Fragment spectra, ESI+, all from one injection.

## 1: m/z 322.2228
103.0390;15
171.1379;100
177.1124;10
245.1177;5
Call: C15H32NO6+; most likely C15H28O6 as [M+NH4]+. No structure assigned. Retention time: 596 s.
Peak assignments: 103.0390: C4H7O3+; 171.1379: C10H19O2+; 177.1124: C8H17O4+
Possible structures for C15H28O6 [M+NH4]+ (probability): 3-[2-(2-octanoyloxyethoxy)ethoxy]propanoic acid, CCCCCCCC(=O)OCCOCCOCCC(=O)O: 0.09; 2-[2-(2-methoxy-2-oxoethoxy)ethoxy]ethyl octanoate, CCCCCCCC(=O)OCCOCCOCC(=O)OC: 0.05; other: 0.86

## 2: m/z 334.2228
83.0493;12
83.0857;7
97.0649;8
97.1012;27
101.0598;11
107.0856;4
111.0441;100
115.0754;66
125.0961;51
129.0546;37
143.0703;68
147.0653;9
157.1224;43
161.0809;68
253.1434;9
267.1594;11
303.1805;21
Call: Ion formula C16H32NO6+; adduct and structure open. Likely class: Fatty Acyls. Retention time: 597 s.
Peak assignments: 83.0493: C5H7O+; 83.0857: C6H11+; 97.0649: C6H9O+; 97.1012: C7H13+; 101.0598: C5H9O2+; 107.0856: C8H11+; 111.0441: C6H7O2+; 115.0754: C6H11O2+; 125.0961: C8H13O+; 129.0546: C6H9O3+; 143.0703: C7H11O3+; 147.0653: C6H11O4+; 157.1224: C9H17O2+; 161.0809: C7H13O4+; 253.1434: C14H21O4+; 267.1594: C15H23O4+; 303.1805: C15H27O6+

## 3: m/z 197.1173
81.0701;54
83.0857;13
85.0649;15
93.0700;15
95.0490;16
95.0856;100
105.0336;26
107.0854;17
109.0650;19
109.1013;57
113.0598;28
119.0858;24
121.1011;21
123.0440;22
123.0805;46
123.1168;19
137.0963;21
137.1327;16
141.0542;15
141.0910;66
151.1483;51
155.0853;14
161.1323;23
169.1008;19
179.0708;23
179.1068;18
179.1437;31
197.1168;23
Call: Ion formula C11H17O3+; adduct and structure open. Retention time: 599 s.
Peak assignments: 81.0701: C6H9+; 83.0857: C6H11+; 85.0649: C5H9O+; 93.0700: C7H9+; 95.0490: C6H7O+; 95.0856: C7H11+; 105.0336: C7H5O+; 107.0854: C8H11+; 109.0650: C7H9O+; 109.1013: C8H13+; 113.0598: C6H9O2+; 119.0858: C9H11+; 121.1011: C9H13+; 123.0440: C7H7O2+; 123.0805: C8H11O+; 123.1168: C9H15+; 137.0963: C9H13O+; 141.0542: C7H9O3+; 141.0910: C8H13O2+; 179.1068: C11H15O2+; 197.1168: C11H17O3+ (precursor)

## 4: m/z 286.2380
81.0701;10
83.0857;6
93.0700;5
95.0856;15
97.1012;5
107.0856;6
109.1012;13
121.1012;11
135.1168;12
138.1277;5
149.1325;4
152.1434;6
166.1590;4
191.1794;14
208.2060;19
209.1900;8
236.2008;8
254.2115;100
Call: C16H32NO3+; most likely C16H31NO3 as [M+H]+. No structure assigned. Retention time: 599 s.
Peak assignments: 81.0701: C6H9+; 83.0857: C6H11+; 93.0700: C7H9+; 95.0856: C7H11+; 97.1012: C7H13+; 107.0856: C8H11+; 109.1012: C8H13+; 121.1012: C9H13+; 135.1168: C10H15+; 138.1277: C9H16N+; 149.1325: C11H17+; 152.1434: C10H18N+; 166.1590: C11H20N+; 191.1794: C14H23+; 208.2060: C14H26N+; 209.1900: C14H25O+; 236.2008: C15H26NO+; 254.2115: C15H28NO2+

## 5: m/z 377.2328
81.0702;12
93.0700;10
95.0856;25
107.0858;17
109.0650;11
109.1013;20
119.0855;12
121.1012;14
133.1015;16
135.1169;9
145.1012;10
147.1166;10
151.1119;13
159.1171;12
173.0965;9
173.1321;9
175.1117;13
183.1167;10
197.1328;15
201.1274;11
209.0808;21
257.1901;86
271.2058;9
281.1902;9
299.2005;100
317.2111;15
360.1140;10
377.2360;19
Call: Ion formula C22H33O5+; adduct and structure open. Retention time: 600 s.
Peak assignments: 81.0702: C6H9+; 93.0700: C7H9+; 95.0856: C7H11+; 107.0858: C8H11+; 109.0650: C7H9O+; 109.1013: C8H13+; 119.0855: C9H11+; 121.1012: C9H13+; 133.1015: C10H13+; 135.1169: C10H15+; 145.1012: C11H13+; 147.1166: C11H15+; 151.1119: C10H15O+; 159.1171: C12H15+; 173.0965: C12H13O+; 173.1321: C13H17+; 175.1117: C12H15O+; 183.1167: C14H15+; 197.1328: C15H17+; 201.1274: C14H17O+; 209.0808: C11H13O4+; 257.1901: C18H25O+; 271.2058: C19H27O+; 281.1902: C20H25O+; 299.2005: C20H27O2+; 317.2111: C20H29O3+; 377.2360: C22H33O5+ (precursor)

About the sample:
Source given for the study: environmental samples
Acquired on: Q Exactive
Study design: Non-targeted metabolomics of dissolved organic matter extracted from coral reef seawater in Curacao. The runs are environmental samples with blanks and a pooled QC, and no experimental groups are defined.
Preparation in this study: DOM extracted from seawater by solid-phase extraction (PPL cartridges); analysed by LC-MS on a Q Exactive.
Run details: setting: coral reef; material: coral reef seawater dissolved organic matter; method: Q Exactive LC-MS; extract: solid-phase extraction (PPL)
Data set: DOM - Curacao Coral Reef
Tags: DOM, Coral Reef, Curacao, non-targted Metabolomics
